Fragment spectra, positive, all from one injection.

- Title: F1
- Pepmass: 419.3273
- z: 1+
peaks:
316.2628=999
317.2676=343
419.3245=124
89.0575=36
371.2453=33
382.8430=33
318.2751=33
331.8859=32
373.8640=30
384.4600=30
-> The ion is C25H43N2O3+. Estimated probability 0.96. tR 5.2 min.

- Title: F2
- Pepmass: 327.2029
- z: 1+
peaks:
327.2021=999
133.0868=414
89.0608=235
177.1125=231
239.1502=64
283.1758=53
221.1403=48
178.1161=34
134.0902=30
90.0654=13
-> The ion is C14H31O8+. Likely class: Organooxygen compounds. Estimated probability 1.00. tR 2.3 min.

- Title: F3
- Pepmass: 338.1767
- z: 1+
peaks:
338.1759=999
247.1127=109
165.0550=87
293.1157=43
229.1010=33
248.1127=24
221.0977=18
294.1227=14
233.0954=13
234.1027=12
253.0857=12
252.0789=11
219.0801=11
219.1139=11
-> Losses: C2H7N (dimethylamine or ethylamine) to 293.1157. Level 3: C21H23NO3 | [M+H]+ | Olopatadine or isomer | CN(C)CCC=C1c2ccccc2COc2ccc(CC(=O)O)cc21. Class: Benzoxepines. tR 3.5 min.

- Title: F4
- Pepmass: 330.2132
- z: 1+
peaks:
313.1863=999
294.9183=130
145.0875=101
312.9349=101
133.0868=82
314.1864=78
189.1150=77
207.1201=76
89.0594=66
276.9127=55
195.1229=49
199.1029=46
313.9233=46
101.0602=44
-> The ion is C13H32NO8+. This ion alone may not settle the call. Estimated probability 0.93. tR 2.0 min.

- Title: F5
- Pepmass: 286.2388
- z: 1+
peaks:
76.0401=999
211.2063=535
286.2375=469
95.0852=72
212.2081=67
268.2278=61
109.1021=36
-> The ion is C16H32NO3+. Likely class: Carboxylic acids and derivatives. Estimated probability 1.00. tR 6.1 min.

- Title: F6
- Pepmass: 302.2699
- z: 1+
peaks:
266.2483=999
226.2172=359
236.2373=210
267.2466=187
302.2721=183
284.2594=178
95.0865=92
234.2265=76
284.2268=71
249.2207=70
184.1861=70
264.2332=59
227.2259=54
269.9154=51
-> C17H36NO3+; most likely C17H35NO3 as [M+H]+. No structure assigned. Estimated probability 0.90. tR 4.6 min.
Possible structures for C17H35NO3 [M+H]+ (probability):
  2-(hydroxymethyl)-6-undecylpiperidine-3,4-diol, CCCCCCCCCCCC1CC(O)C(O)C(CO)N1: 0.07
  2-dodecyl-5-(hydroxymethyl)pyrrolidine-3,4-diol, CCCCCCCCCCCCC1NC(CO)C(O)C1O: 0.06
  something else: 0.87

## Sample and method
Organism or sample type: Homo sapiens
Mass spectrometer: maXis
Run details: material: facial skin swab; clinical group: healthy; extract: ethanol-water 1:1; method: C18 reverse phase, ESI positive, maXis
Dataset: Shiseido skin samples
Repository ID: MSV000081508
